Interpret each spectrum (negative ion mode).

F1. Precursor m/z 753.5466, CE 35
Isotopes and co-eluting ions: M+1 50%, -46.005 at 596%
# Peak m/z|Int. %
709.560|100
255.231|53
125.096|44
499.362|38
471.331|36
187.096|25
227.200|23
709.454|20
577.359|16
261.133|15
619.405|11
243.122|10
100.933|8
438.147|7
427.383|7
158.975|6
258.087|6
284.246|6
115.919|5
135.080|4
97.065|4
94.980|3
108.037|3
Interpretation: The ion is C43H77O10-. tR 7.6 min.
Peaks:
  125.096 C8H13O-
  135.080 C9H11O-
  187.096 C9H15O4-
  227.200 C14H27O2-
  243.122 C12H19O5-
  255.231 C16H31O2-
  261.133 C12H21O6-
  471.331 C26H47O7-
  499.362 C28H51O7-
  709.560 C42H77O8- loss of CO2

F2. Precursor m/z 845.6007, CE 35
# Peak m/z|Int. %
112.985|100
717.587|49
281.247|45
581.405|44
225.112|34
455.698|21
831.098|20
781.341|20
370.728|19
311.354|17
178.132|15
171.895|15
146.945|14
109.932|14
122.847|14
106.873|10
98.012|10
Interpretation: The ion is C43H87N2NaO10P-. This ion alone may not settle the call. tR 7.8 min.
Peaks:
  112.985 C2H2NaO4-
  146.945 CHNaO5P-

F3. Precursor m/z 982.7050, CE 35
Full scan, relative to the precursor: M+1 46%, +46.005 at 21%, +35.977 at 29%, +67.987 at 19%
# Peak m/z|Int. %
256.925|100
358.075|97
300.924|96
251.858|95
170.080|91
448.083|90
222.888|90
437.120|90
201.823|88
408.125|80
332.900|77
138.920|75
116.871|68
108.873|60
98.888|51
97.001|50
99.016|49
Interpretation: Not annotated. tR 7.9 min.

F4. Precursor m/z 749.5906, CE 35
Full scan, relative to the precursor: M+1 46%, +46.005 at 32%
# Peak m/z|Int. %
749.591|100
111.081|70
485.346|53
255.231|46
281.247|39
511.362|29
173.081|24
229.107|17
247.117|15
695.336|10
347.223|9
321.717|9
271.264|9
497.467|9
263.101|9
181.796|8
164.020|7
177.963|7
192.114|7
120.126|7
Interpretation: C45H81O8-; most likely C45H82O8 as [M-H]-. No structure assigned. tR 8.2 min.
Peaks:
  111.081 C7H11O-
  173.081 C8H13O4-
  229.107 C11H17O5-
  247.117 C11H19O6-
  255.231 C16H31O2-
  271.264 C17H35O2-
  281.247 C18H33O2-
  347.223 C21H31O4-
  485.346 C27H49O7-
  497.467 C35H61O-
  511.362 C29H51O7-
  749.591 precursor

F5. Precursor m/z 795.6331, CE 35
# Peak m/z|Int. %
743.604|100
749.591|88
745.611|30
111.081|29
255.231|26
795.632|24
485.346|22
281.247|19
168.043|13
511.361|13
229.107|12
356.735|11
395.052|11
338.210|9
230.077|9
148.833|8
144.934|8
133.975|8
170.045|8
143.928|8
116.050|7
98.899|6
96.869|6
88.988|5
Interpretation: The ion is C46H88N2O6P-. This ion alone may not settle the call. tR 8.3 min.
Peaks:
  111.081 C7H11O-
  116.050 C8H6N-
  168.043 C4H11NO4P-
  230.077 C6H17NO6P-
  255.231 C16H31O2-
  281.247 C18H33O2-
  485.346 C26H50N2O4P-
  511.361 C28H52N2O4P-
  743.604 C42H84N2O6P- loss of C4H4
  749.591 C44H82N2O5P- loss of C2H6O
  795.632 precursor

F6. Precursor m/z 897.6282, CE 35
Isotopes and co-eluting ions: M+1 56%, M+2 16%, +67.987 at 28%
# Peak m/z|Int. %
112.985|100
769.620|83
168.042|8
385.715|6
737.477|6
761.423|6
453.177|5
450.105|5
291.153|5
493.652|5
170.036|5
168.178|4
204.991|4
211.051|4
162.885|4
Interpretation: The ion is C47H91N2NaO10P-. This ion alone may not settle the call. tR 8.4 min.
Peaks:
  112.985 C2H2NaO4-

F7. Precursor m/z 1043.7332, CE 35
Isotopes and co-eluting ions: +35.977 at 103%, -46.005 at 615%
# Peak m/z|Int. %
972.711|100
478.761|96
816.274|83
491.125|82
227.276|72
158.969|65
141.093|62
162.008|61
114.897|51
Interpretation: Unassigned. tR 8.5 min.

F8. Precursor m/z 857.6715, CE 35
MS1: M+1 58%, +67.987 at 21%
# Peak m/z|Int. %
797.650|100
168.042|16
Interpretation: SM 42:2;O2, C47H93N2O6P, [M+HCOO]-; sphingomyelin by its class-specific fragments. Sum composition; the individual chains are not resolved. tR 8.6 min.
Peaks:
  168.042 C4H11NO4P-
  797.650 C46H90N2O6P- loss of C2H4O2

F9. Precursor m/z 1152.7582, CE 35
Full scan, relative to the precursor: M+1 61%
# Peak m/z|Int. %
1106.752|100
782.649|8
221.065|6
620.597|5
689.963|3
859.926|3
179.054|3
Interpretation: The ion is C59H110NO20-. tR 8.7 min.
Peaks:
  221.065 C8H13O7-
  782.649 C46H88NO8-
  1106.752 C58H108NO18- loss of CH2O2

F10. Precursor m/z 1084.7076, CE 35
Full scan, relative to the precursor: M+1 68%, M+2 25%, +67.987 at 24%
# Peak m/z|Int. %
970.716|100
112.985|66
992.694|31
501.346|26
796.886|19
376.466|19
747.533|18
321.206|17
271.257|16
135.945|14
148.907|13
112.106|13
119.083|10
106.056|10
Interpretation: The ion is C56H103NNaO17-. This ion alone may not settle the call. tR 8.9 min.
Peaks:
  112.985 C2H2NaO4-

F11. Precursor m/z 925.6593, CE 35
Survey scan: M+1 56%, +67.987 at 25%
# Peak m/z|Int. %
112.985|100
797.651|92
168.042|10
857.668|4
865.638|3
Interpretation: The ion is C49H95N2NaO10P-. This ion alone may not settle the call. tR 9.0 min.
Peaks:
  112.985 C2H2NaO4-

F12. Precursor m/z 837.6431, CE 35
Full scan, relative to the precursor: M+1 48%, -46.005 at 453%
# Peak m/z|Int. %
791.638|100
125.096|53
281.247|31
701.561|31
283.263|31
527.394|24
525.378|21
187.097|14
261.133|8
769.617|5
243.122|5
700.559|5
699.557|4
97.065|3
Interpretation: The ion is C49H89O10-. Class: Glycerolipids. tR 9.0 min.
Peaks:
  125.096 C8H13O-
  187.097 C9H15O4-
  243.122 C12H19O5-
  261.133 C12H21O6-
  281.247 C18H33O2-
  283.263 C18H35O2-
  525.378 C30H53O7-
  527.394 C30H55O7-
  701.561 C40H77O9- loss of C9H12O
  769.617 C45H85O9- loss of C4H4O
  791.638 C48H87O8- loss of CH2O2

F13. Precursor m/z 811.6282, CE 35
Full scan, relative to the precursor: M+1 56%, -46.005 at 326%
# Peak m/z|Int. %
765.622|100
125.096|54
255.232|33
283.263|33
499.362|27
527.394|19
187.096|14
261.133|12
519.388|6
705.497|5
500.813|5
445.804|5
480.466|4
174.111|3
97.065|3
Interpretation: The ion is C47H87O10-. Class: Glycerolipids. tR 9.1 min.
Peaks:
  125.096 C8H13O-
  187.096 C9H15O4-
  255.232 C16H31O2-
  261.133 C12H21O6-
  283.263 C18H35O2-
  499.362 C28H51O7-
  519.388 C28H55O8-
  527.394 C30H55O7-
  765.622 C46H85O8- loss of CH2O2

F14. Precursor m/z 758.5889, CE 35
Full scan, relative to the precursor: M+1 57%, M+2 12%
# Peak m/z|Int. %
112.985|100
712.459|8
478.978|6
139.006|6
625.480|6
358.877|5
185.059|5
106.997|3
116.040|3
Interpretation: The ion is C44H81NNaO7-. This ion alone may not settle the call. tR 9.3 min.
Peaks:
  112.985 C2H2NaO4-
  625.480 C38H66NaO5- loss of C6H15NO2

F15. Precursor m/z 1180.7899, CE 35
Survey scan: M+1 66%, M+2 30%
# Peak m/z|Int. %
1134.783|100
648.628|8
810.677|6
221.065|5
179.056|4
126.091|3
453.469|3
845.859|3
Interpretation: The ion is C61H114NO20-. tR 9.3 min.
Peaks:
  221.065 C8H13O7-
  810.677 C48H92NO8-
  1134.783 C60H112NO18- loss of CH2O2

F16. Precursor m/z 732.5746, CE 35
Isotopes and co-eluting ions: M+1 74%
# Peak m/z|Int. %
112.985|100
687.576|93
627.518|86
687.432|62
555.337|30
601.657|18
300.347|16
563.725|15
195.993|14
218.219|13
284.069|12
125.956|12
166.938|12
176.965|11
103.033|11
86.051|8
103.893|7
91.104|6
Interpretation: The ion is C42H79NNaO7-. This ion alone may not settle the call. tR 9.4 min.
Peaks:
  112.985 C2H2NaO4-

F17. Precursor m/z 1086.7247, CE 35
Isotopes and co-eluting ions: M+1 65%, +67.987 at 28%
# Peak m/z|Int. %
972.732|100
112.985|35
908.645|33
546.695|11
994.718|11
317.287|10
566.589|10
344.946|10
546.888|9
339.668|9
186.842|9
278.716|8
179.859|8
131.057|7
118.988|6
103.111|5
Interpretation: The ion is C56H105NNaO17-. This ion alone may not settle the call. tR 9.5 min.
Peaks:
  103.111 C6H15O-
  112.985 C2H2NaO4-
  908.645 C49H91NNaO12- loss of C7H14O5

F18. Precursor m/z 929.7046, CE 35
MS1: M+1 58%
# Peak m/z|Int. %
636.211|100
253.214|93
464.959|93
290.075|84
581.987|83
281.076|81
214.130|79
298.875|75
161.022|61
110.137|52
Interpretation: Unassigned. tR 9.6 min.

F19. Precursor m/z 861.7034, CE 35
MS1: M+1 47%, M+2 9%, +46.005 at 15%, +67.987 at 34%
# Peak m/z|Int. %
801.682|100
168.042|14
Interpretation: Lipid SM 42:0;O2 (C47H97N2O6P, [M+HCOO]-); chains and positions are not fixed. tR 9.9 min.
Peaks:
  168.042 C4H11NO4P-
  801.682 C46H94N2O6P- loss of C2H4O2

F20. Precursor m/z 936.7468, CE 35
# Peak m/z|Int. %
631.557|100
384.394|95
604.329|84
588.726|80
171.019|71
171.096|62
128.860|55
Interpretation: Unknown. tR 10.4 min.

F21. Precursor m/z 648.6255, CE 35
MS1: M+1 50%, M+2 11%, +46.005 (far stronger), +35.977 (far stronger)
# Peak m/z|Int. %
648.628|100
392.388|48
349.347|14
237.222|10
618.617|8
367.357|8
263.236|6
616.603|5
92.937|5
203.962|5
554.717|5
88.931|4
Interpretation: Level 3: C42H83NO3 | [M-H]- | Cer 42:1;O2 or isomer. Sum composition; the individual chains are not resolved. tR 10.5 min.
Peaks:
  237.222 C16H29O-
  263.236 C18H31O-
  349.347 C24H45O-
  367.357 C24H47O2-
  392.388 C26H50NO-
  616.603 C41H78NO2- loss of CH4O
  618.617 C41H80NO2- loss of CH2O
  648.628 precursor

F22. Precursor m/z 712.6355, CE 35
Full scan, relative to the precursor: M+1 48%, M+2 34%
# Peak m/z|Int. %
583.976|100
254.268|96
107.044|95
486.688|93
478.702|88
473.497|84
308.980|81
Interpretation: Not annotated. tR 11.0 min.

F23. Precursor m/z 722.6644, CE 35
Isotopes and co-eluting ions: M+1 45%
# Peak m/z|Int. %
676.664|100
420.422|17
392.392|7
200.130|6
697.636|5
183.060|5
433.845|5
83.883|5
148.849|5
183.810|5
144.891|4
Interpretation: The ion is C45H88NO5-. Class: Sphingolipids. tR 11.0 min.
Peaks:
  200.130 C10H18NO3-
  392.392 C26H50NO-
  420.422 C28H54NO-
  676.664 C44H86NO3- loss of CH2O2

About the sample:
Organism: Homo sapiens
MS platform: Obitrap ID-X Tribrid
Study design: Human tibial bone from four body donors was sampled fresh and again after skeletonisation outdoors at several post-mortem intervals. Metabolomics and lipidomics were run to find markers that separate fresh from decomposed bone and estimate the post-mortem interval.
Sample: clinical group: deceased body donor; decomposition stage: Fresh; method: HILIC, negative ESI, metabolomics; material: tibial bone; time: 2-10 days (fresh, pre-placement)
Study: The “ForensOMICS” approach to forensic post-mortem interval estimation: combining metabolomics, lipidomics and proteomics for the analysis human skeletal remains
